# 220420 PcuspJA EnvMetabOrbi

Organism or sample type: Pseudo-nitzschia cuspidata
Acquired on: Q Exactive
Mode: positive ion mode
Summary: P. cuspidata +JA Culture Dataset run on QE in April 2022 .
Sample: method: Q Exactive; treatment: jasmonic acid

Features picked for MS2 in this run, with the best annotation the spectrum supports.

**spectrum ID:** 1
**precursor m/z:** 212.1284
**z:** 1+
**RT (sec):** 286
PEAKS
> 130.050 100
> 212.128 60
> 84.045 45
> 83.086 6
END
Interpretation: Composition C11H18NO3+; not identified further. Estimated probability 0.99.
Candidates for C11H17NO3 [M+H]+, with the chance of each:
  1-cyclohexyl-5-oxopyrrolidine-2-carboxylic acid, O=C(O)C1CCC(=O)N1C1CCCCC1: 10%
  cyclohexyl (2S)-5-oxopyrrolidine-2-carboxylate, O=C1CCC(C(=O)OC2CCCCC2)N1: 6%
  C=CCCCCOC(=O)C1CCC(=O)N1 (in silico): 4%
  other: 80%
Fragment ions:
  212.128 = C11H18NO3+ precursor
  130.050 = C5H8NO3+ (C6H10 lost)
  84.045 = C4H6NO+
  83.086 = C6H11+

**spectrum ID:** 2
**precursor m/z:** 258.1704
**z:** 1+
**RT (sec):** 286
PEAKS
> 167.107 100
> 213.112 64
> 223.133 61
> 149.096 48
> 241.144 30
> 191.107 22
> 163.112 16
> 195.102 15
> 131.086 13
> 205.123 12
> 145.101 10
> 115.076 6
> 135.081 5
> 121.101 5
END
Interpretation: Composition C13H24NO4+; not identified further. Estimated probability 1.00.
Fragment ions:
  241.144 = C13H21O4+ (NH3 lost)
  223.133 = C13H19O3+ (H2O + NH3 lost)
  213.112 = C11H17O4+ (C2H7N lost)
  205.123 = C13H17O2+ (2 H2O + NH3 lost)
  195.102 = C11H15O3+ (C2H9NO lost)
  191.107 = C12H15O2+ (CH9NO2 lost)
  167.107 = C10H15O2+ (C3H9NO2 lost)
  163.112 = C11H15O+ (C2H9NO3 lost)
  149.096 = C10H13O+
  145.101 = C11H13+
  135.081 = C9H11O+
  131.086 = C10H11+
  115.076 = C6H11O2+

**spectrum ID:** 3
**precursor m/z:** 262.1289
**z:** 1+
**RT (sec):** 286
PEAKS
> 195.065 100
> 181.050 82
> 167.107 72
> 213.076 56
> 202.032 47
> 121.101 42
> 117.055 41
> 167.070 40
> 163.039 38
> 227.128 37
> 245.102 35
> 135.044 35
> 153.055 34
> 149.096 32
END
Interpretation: Likely formula C11H16O6 ([M+NH4]+, ion C11H20NO6+). Estimated probability 1.00.
Fragment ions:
  245.102 = C11H17O6+ (NH3 lost)
  213.076 = C10H13O5+ (CH7NO lost)
  195.065 = C10H11O4+ (CH9NO2 lost)
  181.050 = C9H9O4+ (C2H11NO2 lost)
  167.107 = C10H15O2+ (CH5NO4 lost)
  167.070 = C9H11O3+ (C2H9NO3 lost)
  163.039 = C9H7O3+ (C2H13NO3 lost)
  153.055 = C8H9O3+
  149.096 = C10H13O+
  135.044 = C8H7O2+
  117.055 = C5H9O3+

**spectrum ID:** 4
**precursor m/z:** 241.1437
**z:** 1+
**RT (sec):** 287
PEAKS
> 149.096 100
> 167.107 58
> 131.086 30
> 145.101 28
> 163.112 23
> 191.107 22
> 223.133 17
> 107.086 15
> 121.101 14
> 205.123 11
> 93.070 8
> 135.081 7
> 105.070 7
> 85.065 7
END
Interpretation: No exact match. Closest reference: 12-hydroxyjasmonic acid, O=C(O)CC1CCC(=O)C1CC=CCCO ([M+H]+ 227.1278), shifted by +14.0157 (+CH2). Likely C13H20O4, observed as [M+H]+. Treat the relationship as a lead only. May be an in-source fragment of 2.
Fragment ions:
  223.133 = C13H19O3+ (H2O lost)
  205.123 = C13H17O2+ (2 H2O lost)
  191.107 = C12H15O2+ (CH6O2 lost)
  167.107 = C10H15O2+ (C3H6O2 lost)
  163.112 = C11H15O+ (C2H6O3 lost)
  149.096 = C10H13O+ (C3H8O3 lost)
  145.101 = C11H13+ (C2H8O4 lost)
  135.081 = C9H11O+
  131.086 = C10H11+
  107.086 = C8H11+
  105.070 = C8H9+
  93.070 = C7H9+
  85.065 = C5H9O+

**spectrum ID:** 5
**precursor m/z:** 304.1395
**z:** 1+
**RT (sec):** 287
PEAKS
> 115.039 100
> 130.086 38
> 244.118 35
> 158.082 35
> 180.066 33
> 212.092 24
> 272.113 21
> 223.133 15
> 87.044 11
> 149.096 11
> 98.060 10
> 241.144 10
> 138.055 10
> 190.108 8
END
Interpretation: Composition C13H22NO7+; not identified further. Estimated probability 0.99.
Fragment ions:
  272.113 = C12H18NO6+ (CH4O lost)
  244.118 = C11H18NO5+ (C2H4O2 lost)
  212.092 = C10H14NO4+ (C3H8O3 lost)
  190.108 = C8H16NO4+
  158.082 = C7H12NO3+
  149.096 = C10H13O+
  138.055 = C7H8NO2+
  130.086 = C6H12NO2+
  115.039 = C5H7O3+
  98.060 = C5H8NO+
  87.044 = C4H7O2+

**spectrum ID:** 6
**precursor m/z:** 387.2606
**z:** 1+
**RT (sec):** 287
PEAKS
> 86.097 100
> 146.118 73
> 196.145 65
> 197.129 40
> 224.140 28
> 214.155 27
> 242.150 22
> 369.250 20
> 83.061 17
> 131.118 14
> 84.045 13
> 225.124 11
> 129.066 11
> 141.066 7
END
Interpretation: Likely formula C18H34N4O5 ([M+H]+, ion C18H35N4O5+). Estimated probability 0.98.
Fragment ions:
  369.250 = C18H33N4O4+ (H2O lost)
  242.150 = C11H20N3O3+
  225.124 = C11H17N2O3+
  224.140 = C11H18N3O2+
  214.155 = C10H20N3O2+
  197.129 = C10H17N2O2+
  196.145 = C10H18N3O+
  146.118 = C7H16NO2+
  141.066 = C6H9N2O2+
  131.118 = C6H15N2O+
  129.066 = C5H9N2O2+
  86.097 = C5H12N+
  84.045 = C4H6NO+
  83.061 = C4H7N2+

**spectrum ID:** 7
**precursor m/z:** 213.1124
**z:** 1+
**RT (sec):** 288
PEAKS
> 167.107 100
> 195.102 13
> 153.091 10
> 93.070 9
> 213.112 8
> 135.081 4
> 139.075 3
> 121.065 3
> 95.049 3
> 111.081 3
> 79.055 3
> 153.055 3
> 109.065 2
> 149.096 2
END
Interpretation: Composition C11H17O4+; not identified further. Estimated probability 1.00. Co-elutes with 2, which gives this ion as a fragment: possibly formed in the source.
Fragment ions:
  213.112 = C11H17O4+ precursor
  195.102 = C11H15O3+ (H2O lost)
  167.107 = C10H15O2+ (CH2O2 lost)
  153.091 = C9H13O2+ (C2H4O2 lost)
  93.070 = C7H9+

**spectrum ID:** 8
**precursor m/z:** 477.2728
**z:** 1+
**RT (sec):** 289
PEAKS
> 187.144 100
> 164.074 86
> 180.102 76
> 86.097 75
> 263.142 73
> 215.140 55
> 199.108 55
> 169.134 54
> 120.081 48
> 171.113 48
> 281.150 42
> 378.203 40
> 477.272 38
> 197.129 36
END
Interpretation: Likely formula C21H40N4O6S ([M+H]+, ion C21H41N4O6S+). Estimated probability 0.96.
Fragment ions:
  477.272 = C21H41N4O6S+ precursor
  281.150 = C14H21N2O4+
  215.140 = C10H19N2O3+
  199.108 = C9H15N2O3+
  197.129 = C10H17N2O2+
  187.144 = C9H19N2O2+
  180.102 = C10H14NO2+
  171.113 = C8H15N2O2+
  169.134 = C9H17N2O+
  164.074 = C6H14NO2S+
  120.081 = C8H10N+
  86.097 = C5H12N+

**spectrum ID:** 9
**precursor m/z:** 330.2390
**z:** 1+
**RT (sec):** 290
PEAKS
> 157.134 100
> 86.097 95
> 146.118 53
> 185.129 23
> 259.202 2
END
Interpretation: Likely formula C16H31N3O4 ([M+H]+, ion C16H32N3O4+). Class: Polypeptides. Estimated probability 0.99.
Fragment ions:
  185.129 = C9H17N2O2+
  157.134 = C8H17N2O+
  146.118 = C7H16NO2+
  86.097 = C5H12N+

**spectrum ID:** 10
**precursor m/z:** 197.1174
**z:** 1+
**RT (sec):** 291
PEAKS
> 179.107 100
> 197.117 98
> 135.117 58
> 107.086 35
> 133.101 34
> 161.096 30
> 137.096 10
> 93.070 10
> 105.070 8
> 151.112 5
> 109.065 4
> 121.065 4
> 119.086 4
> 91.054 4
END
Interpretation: Putatively Loliolide (C11H16O3, [M+H]+): CC1(C)CC(O)CC2(C)OC(=O)C=C12 No standard was run, so an isomer is possible.
Fragment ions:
  197.117 = C11H17O3+ precursor
  179.107 = C11H15O2+ (H2O lost)
  161.096 = C11H13O+ (2 H2O lost)
  151.112 = C10H15O+ (CH2O2 lost)
  137.096 = C9H13O+ (C2H4O2 lost)
  135.117 = C10H15+ (CH2O3 lost)
  121.065 = C8H9O+ (C3H8O2 lost)
  119.086 = C9H11+ (C2H6O3 lost)
  109.065 = C7H9O+ (C4H8O2 lost)
  107.086 = C8H11+ (C3H6O3 lost)
  105.070 = C8H9+ (C3H8O3 lost)
  93.070 = C7H9+
  91.054 = C7H7+

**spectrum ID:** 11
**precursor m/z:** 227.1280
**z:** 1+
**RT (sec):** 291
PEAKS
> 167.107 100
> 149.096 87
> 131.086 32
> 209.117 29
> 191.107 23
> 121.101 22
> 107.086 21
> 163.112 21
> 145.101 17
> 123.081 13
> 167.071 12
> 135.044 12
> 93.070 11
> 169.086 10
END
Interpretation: Composition C12H19O4+; not identified further. Estimated probability 1.00.
Fragment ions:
  209.117 = C12H17O3+ (H2O lost)
  191.107 = C12H15O2+ (2 H2O lost)
  169.086 = C9H13O3+ (C3H6O lost)
  167.107 = C10H15O2+ (C2H4O2 lost)
  167.071 = C9H11O3+ (C3H8O lost)
  163.112 = C11H15O+ (CH2O2 + H2O lost)
  149.096 = C10H13O+ (C2H6O3 lost)
  145.101 = C11H13+ (CH6O4 lost)
  131.086 = C10H11+ (C2H8O4 lost)
  107.086 = C8H11+
  93.070 = C7H9+

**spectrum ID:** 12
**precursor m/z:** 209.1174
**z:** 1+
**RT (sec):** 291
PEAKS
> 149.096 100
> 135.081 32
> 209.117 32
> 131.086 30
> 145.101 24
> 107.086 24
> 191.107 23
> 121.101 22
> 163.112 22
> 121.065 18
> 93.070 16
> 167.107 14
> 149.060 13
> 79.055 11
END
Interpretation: Composition C12H17O3+; not identified further. Estimated probability 1.00. May be an in-source fragment of 11.
Fragment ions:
  209.117 = C12H17O3+ precursor
  191.107 = C12H15O2+ (H2O lost)
  167.107 = C10H15O2+ (C2H2O lost)
  163.112 = C11H15O+ (CH2O2 lost)
  149.096 = C10H13O+ (C2H4O2 lost)
  149.060 = C9H9O2+ (C3H8O lost)
  145.101 = C11H13+ (CH2O2 + H2O lost)
  135.081 = C9H11O+ (C3H6O2 lost)
  131.086 = C10H11+ (C2H6O3 lost)
  121.065 = C8H9O+ (C4H8O2 lost)
  107.086 = C8H11+
  93.070 = C7H9+
  79.055 = C6H7+

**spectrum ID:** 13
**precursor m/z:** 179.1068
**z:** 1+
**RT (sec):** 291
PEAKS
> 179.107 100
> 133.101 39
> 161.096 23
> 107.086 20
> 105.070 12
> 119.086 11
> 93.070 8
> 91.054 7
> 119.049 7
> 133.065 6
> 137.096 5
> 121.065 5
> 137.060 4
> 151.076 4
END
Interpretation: Composition C11H15O2+; not identified further. Estimated probability 1.00.
Fragment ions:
  179.107 = C11H15O2+ precursor
  161.096 = C11H13O+ (H2O lost)
  151.076 = C9H11O2+ (C2H4 lost)
  137.096 = C9H13O+ (C2H2O lost)
  137.060 = C8H9O2+ (C3H6 lost)
  133.065 = C9H9O+ (C2H6O lost)
  121.065 = C8H9O+ (C3H6O lost)
  119.086 = C9H11+ (C2H4O2 lost)
  119.049 = C8H7O+ (C3H8O lost)
  107.086 = C8H11+ (C3H4O2 lost)
  105.070 = C8H9+ (C3H6O2 lost)
  93.070 = C7H9+ (C4H6O2 lost)
  91.054 = C7H7+ (C4H8O2 lost)

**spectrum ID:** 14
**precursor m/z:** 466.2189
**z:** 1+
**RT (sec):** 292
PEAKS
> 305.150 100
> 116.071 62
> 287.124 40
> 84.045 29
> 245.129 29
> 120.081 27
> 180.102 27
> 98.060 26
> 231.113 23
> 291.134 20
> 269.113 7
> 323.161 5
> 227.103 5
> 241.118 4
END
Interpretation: Likely formula C22H31N3O8 ([M+H]+, ion C22H32N3O8+). Estimated probability 0.99.
Fragment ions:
  323.161 = C16H23N2O5+
  305.150 = C16H21N2O4+
  291.134 = C15H19N2O4+
  287.124 = C12H19N2O6+
  269.113 = C12H17N2O5+
  245.129 = C14H17N2O2+
  241.118 = C11H17N2O4+
  231.113 = C13H15N2O2+
  227.103 = C10H15N2O4+
  180.102 = C10H14NO2+
  120.081 = C8H10N+
  116.071 = C5H10NO2+
  98.060 = C5H8NO+
  84.045 = C4H6NO+

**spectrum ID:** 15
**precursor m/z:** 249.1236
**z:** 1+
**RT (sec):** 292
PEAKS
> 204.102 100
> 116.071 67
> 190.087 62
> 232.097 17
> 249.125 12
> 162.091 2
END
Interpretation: Likely formula C13H16N2O3 ([M+H]+, ion C13H17N2O3+). Estimated probability 0.90.
Candidates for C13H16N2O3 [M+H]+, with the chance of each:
  2-(5-methoxy-1,3-dimethyl-2-oxoindol-3-yl)acetamide, COc1ccc2c(c1)C(C)(CC(N)=O)C(=O)N2C: 30%
  other: 70%
Fragment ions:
  249.125 = C13H17N2O3+ precursor
  232.097 = C13H14NO3+ (NH3 lost)
  204.102 = C12H14NO2+ (CH3NO lost)
  190.087 = C11H12NO2+ (C2H5NO lost)
  116.071 = C5H10NO2+

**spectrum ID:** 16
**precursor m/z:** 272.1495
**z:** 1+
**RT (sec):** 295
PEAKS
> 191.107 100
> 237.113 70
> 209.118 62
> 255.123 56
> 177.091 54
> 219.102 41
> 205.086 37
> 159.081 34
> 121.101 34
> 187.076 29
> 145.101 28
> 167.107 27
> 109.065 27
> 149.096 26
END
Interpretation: Likely formula C13H18O5 ([M+NH4]+, ion C13H22NO5+). Estimated probability 0.97.
Fragment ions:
  255.123 = C13H19O5+ (NH3 lost)
  237.113 = C13H17O4+ (H2O + NH3 lost)
  219.102 = C13H15O3+ (2 H2O + NH3 lost)
  209.118 = C12H17O3+ (CH5NO2 lost)
  205.086 = C12H13O3+ (CH9NO2 lost)
  191.107 = C12H15O2+ (CH7NO3 lost)
  187.076 = C12H11O2+ (CH11NO3 lost)
  177.091 = C11H13O2+ (C2H9NO3 lost)
  167.107 = C10H15O2+
  159.081 = C11H11O+
  149.096 = C10H13O+
  145.101 = C11H13+
  109.065 = C7H9O+

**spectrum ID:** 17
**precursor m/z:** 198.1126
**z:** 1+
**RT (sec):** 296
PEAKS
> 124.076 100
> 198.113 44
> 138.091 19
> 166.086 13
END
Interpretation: Likely formula C10H15NO3 ([M+H]+, ion C10H16NO3+). Estimated probability 0.73.
Fragment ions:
  198.113 = C10H16NO3+ precursor
  166.086 = C9H12NO2+ (CH4O lost)
  138.091 = C8H12NO+ (C2H4O2 lost)
  124.076 = C7H10NO+ (C3H6O2 lost)

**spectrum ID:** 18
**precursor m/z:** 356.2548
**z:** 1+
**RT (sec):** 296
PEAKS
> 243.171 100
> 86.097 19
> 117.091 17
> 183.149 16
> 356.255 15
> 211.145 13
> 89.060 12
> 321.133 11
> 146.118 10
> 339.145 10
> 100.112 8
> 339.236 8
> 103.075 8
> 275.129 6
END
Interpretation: Likely formula C18H33N3O4 ([M+H]+, ion C18H34N3O4+). Estimated probability 0.94.
Fragment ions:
  356.255 = C18H34N3O4+ precursor
  243.171 = C12H23N2O3+
  211.145 = C11H19N2O2+
  183.149 = C10H19N2O+
  146.118 = C7H16NO2+
  117.091 = C6H13O2+
  103.075 = C5H11O2+
  100.112 = C6H14N+
  86.097 = C5H12N+

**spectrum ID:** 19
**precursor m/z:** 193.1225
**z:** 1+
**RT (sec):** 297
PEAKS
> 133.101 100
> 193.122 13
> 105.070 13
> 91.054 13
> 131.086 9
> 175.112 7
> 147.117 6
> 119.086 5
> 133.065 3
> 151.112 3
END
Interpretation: Composition C12H17O2+; not identified further. Estimated probability 1.00.
Fragment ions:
  193.122 = C12H17O2+ precursor
  175.112 = C12H15O+ (H2O lost)
  147.117 = C11H15+ (CH2O2 lost)
  131.086 = C10H11+ (C2H6O2 lost)
  119.086 = C9H11+ (C3H6O2 lost)
  105.070 = C8H9+ (C4H8O2 lost)
  91.054 = C7H7+

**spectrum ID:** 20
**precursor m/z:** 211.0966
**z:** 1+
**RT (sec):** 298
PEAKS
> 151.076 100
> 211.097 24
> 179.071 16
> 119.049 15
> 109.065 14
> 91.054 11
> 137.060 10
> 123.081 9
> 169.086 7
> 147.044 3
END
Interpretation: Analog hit: 1-(2-hydroxy-4,6-dimethoxyphenyl)-2-methoxyethan-1-one | COCC(=O)c1c(O)cc(OC)cc1OC | [M+H]+ | delta -15.9949 | -O. That gives C11H14O4 ([M+H]+). Suggests one oxygen fewer (a deoxy form). The link is tentative.
Fragment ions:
  211.097 = C11H15O4+ precursor
  179.071 = C10H11O3+ (CH4O lost)
  151.076 = C9H11O2+ (C2H4O2 lost)
  147.044 = C9H7O2+ (C2H8O2 lost)
  137.060 = C8H9O2+ (C3H6O2 lost)
  119.049 = C8H7O+ (C3H8O3 lost)
  109.065 = C7H9O+
  91.054 = C7H7+

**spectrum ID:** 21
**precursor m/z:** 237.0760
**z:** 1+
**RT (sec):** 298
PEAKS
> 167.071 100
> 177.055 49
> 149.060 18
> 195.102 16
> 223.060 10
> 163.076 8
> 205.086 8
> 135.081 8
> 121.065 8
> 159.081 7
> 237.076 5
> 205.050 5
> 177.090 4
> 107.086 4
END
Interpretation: Composition C12H13O5+; not identified further. Estimated probability 1.00.
Fragment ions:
  237.076 = C12H13O5+ precursor
  223.060 = C11H11O5+ (CH2 lost)
  205.050 = C11H9O4+ (CH4O lost)
  177.055 = C10H9O3+ (C2H4O2 lost)
  167.071 = C9H11O3+ (C3H2O2 lost)
  163.076 = C10H11O2+ (C2H2O3 lost)
  159.081 = C11H11O+ (CH2O4 lost)
  149.060 = C9H9O2+ (C3H4O3 lost)
  135.081 = C9H11O+
  121.065 = C8H9O+
  107.086 = C8H11+

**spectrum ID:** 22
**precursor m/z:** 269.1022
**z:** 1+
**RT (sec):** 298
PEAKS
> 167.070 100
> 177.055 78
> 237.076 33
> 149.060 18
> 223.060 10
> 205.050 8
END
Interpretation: Likely formula C13H16O6 ([M+H]+, ion C13H17O6+). Estimated probability 0.85.
Fragment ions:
  237.076 = C12H13O5+ (CH4O lost)
  223.060 = C11H11O5+ (C2H6O lost)
  205.050 = C11H9O4+ (C2H8O2 lost)
  177.055 = C10H9O3+ (C3H8O3 lost)
  167.070 = C9H11O3+
  149.060 = C9H9O2+

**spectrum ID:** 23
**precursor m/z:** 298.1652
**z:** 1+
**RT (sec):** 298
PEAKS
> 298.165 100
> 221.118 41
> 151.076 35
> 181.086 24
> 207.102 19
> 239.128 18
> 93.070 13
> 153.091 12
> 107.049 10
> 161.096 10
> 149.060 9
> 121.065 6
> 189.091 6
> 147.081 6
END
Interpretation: Composition C15H24NO5+; not identified further. Estimated probability 1.00.
Fragment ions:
  298.165 = C15H24NO5+ precursor
  239.128 = C13H19O4+ (C2H5NO lost)
  221.118 = C13H17O3+ (C2H7NO2 lost)
  207.102 = C12H15O3+ (C3H9NO2 lost)
  189.091 = C12H13O2+
  181.086 = C10H13O3+
  161.096 = C11H13O+
  153.091 = C9H13O2+
  151.076 = C9H11O2+
  149.060 = C9H9O2+
  147.081 = C10H11O+
  121.065 = C8H9O+
  107.049 = C7H7O+
  93.070 = C7H9+

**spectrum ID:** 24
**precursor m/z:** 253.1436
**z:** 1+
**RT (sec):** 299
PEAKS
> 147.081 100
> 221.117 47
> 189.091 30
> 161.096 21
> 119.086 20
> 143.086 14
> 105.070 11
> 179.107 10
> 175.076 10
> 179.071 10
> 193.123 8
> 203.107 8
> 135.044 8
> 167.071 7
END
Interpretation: Composition C14H21O4+; not identified further. Estimated probability 1.00.
Fragment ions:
  221.117 = C13H17O3+ (CH4O lost)
  203.107 = C13H15O2+ (CH6O2 lost)
  193.123 = C12H17O2+ (C2H4O2 lost)
  189.091 = C12H13O2+ (C2H8O2 lost)
  179.107 = C11H15O2+ (C3H6O2 lost)
  179.071 = C10H11O3+ (C4H10O lost)
  175.076 = C11H11O2+ (C3H10O2 lost)
  167.071 = C9H11O3+ (C5H10O lost)
  161.096 = C11H13O+ (C3H8O3 lost)
  147.081 = C10H11O+
  143.086 = C11H11+
  135.044 = C8H7O2+
  119.086 = C9H11+
  105.070 = C8H9+

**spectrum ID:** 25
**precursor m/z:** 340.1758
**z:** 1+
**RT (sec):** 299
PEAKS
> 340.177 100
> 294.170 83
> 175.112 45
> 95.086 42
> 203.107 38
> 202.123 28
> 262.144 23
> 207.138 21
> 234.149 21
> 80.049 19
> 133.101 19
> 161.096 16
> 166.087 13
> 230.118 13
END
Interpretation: Likely formula C17H25NO6 ([M+H]+, ion C17H26NO6+). Estimated probability 0.97.
Fragment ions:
  340.177 = C17H26NO6+ precursor
  294.170 = C16H24NO4+ (CH2O2 lost)
  262.144 = C15H20NO3+ (C2H6O3 lost)
  234.149 = C14H20NO2+
  230.118 = C14H16NO2+
  207.138 = C13H19O2+
  203.107 = C13H15O2+
  202.123 = C13H16NO+
  175.112 = C12H15O+
  166.087 = C9H12NO2+
  161.096 = C11H13O+
  95.086 = C7H11+
  80.049 = C5H6N+

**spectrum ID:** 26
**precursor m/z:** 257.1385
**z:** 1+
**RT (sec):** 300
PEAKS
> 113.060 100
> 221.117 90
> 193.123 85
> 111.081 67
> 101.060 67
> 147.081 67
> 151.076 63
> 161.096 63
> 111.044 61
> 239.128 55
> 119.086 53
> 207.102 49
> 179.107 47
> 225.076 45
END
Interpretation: Composition C13H21O5+; not identified further. Estimated probability 1.00.
Fragment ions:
  239.128 = C13H19O4+ (H2O lost)
  221.117 = C13H17O3+ (2 H2O lost)
  207.102 = C12H15O3+ (CH6O2 lost)
  193.123 = C12H17O2+ (CH2O2 + H2O lost)
  179.107 = C11H15O2+ (C2H6O3 lost)
  161.096 = C11H13O+ (C2H8O4 lost)
  151.076 = C9H11O2+
  147.081 = C10H11O+
  119.086 = C9H11+
  113.060 = C6H9O2+
  111.081 = C7H11O+
  111.044 = C6H7O2+
  101.060 = C5H9O2+

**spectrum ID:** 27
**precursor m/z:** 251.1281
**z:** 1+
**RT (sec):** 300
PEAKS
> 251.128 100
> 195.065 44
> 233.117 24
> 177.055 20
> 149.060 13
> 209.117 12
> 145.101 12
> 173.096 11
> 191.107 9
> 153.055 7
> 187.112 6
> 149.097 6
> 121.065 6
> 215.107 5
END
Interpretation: Likely formula C14H18O4 ([M+H]+, ion C14H19O4+). Estimated probability 0.93.
Fragment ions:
  251.128 = C14H19O4+ precursor
  233.117 = C14H17O3+ (H2O lost)
  215.107 = C14H15O2+ (2 H2O lost)
  209.117 = C12H17O3+ (C2H2O lost)
  195.065 = C10H11O4+ (C4H8 lost)
  191.107 = C12H15O2+ (C2H4O2 lost)
  187.112 = C13H15O+ (CH2O2 + H2O lost)
  177.055 = C10H9O3+ (C4H10O lost)
  173.096 = C12H13O+ (C2H6O3 lost)
  153.055 = C8H9O3+ (C6H10O lost)
  149.097 = C10H13O+
  149.060 = C9H9O2+
  145.101 = C11H13+
  121.065 = C8H9O+

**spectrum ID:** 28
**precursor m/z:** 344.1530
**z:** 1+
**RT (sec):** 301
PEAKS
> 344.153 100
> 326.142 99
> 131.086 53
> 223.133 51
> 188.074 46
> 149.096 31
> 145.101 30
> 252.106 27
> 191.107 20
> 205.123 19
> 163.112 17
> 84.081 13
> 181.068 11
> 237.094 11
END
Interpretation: Composition C16H26NO5S+; not identified further. Estimated probability 0.97.
Fragment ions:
  344.153 = C16H26NO5S+ precursor
  326.142 = C16H24NO4S+ (H2O lost)
  252.106 = C13H18NO2S+ (C3H8O3 lost)
  237.094 = C13H17O2S+
  223.133 = C13H19O3+
  205.123 = C13H17O2+
  191.107 = C12H15O2+
  188.074 = C8H14NO2S+
  181.068 = C10H13OS+
  163.112 = C11H15O+
  149.096 = C10H13O+
  145.101 = C11H13+
  131.086 = C10H11+
  84.081 = C5H10N+

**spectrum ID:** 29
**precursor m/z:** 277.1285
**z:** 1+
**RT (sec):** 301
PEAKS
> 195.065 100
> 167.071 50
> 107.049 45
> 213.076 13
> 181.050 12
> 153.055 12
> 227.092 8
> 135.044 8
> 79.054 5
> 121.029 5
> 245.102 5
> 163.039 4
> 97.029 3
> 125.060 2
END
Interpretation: Likely formula C12H20O7 ([M+H]+, ion C12H21O7+). Estimated probability 0.99.
Fragment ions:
  245.102 = C11H17O6+ (CH4O lost)
  227.092 = C11H15O5+ (CH6O2 lost)
  213.076 = C10H13O5+ (C2H8O2 lost)
  195.065 = C10H11O4+ (C2H10O3 lost)
  181.050 = C9H9O4+ (C3H12O3 lost)
  167.071 = C9H11O3+
  135.044 = C8H7O2+
  121.029 = C7H5O2+
  107.049 = C7H7O+
  79.054 = C6H7+

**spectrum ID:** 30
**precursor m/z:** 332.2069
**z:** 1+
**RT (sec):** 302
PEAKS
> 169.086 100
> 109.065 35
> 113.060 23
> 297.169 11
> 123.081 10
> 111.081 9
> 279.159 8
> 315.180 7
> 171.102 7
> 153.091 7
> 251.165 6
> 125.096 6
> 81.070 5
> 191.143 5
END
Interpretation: Likely formula C16H26O6 ([M+NH4]+, ion C16H30NO6+). Estimated probability 0.96.
Fragment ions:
  315.180 = C16H27O6+ (NH3 lost)
  297.169 = C16H25O5+ (H2O + NH3 lost)
  279.159 = C16H23O4+ (2 H2O + NH3 lost)
  251.165 = C15H23O3+ (CH7NO3 lost)
  191.143 = C13H19O+
  171.102 = C9H15O3+
  169.086 = C9H13O3+
  153.091 = C9H13O2+
  125.096 = C8H13O+
  113.060 = C6H9O2+
  111.081 = C7H11O+
  109.065 = C7H9O+
  81.070 = C6H9+

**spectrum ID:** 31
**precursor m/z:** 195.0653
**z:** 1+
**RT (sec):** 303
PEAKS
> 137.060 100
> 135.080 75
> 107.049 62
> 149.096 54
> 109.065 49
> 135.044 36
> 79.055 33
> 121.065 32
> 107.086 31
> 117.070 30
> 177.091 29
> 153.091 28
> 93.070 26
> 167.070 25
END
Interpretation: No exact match. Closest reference: Genipin, COC(=O)C1=COC(O)C2C(CO)=CCC12 ([M+H-H2O]+ 209.0808), shifted by -14.0157 (-CH2). That gives C10H11O4+. The scaffold is a hypothesis. May be an in-source fragment of 27.
Fragment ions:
  167.070 = C9H11O3+ (CO lost)
  137.060 = C8H9O2+ (C2H2O2 lost)
  135.044 = C8H7O2+ (C2H4O2 lost)
  121.065 = C8H9O+ (C2H2O3 lost)
  117.070 = C9H9+ (CH2O4 lost)
  109.065 = C7H9O+ (C3H2O3 lost)
  107.086 = C8H11+ (C2O4 lost)
  107.049 = C7H7O+ (C3H4O3 lost)
  93.070 = C7H9+

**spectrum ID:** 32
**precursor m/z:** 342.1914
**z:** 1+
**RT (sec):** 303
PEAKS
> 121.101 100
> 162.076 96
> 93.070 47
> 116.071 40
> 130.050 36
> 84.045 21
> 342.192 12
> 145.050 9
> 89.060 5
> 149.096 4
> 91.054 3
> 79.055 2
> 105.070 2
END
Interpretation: Composition C17H28NO6+; not identified further. Estimated probability 0.97.
Fragment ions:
  342.192 = C17H28NO6+ precursor
  162.076 = C6H12NO4+
  149.096 = C10H13O+
  145.050 = C6H9O4+
  130.050 = C5H8NO3+
  116.071 = C5H10NO2+
  93.070 = C7H9+
  89.060 = C4H9O2+
  84.045 = C4H6NO+

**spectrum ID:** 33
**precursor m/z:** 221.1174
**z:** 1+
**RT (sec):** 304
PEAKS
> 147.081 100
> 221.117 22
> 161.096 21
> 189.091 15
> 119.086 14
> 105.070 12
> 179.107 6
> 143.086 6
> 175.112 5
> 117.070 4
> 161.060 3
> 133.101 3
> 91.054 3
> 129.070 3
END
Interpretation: Level 3: related to the [M+H-H2O]+ ion of Methyl jasmonate, CCC=CCC1C(=O)CCC1CC(=O)OC, with +O -H2 (+13.9793 Da). That gives C13H17O3+. Reads as CH2 oxidized to a carbonyl. The link is tentative.
Fragment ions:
  221.117 = C13H17O3+ precursor
  189.091 = C12H13O2+ (CH4O lost)
  179.107 = C11H15O2+ (C2H2O lost)
  175.112 = C12H15O+ (CH2O2 lost)
  161.096 = C11H13O+ (C2H4O2 lost)
  147.081 = C10H11O+ (C3H6O2 lost)
  129.070 = C10H9+ (C3H8O3 lost)
  119.086 = C9H11+
  105.070 = C8H9+
  91.054 = C7H7+
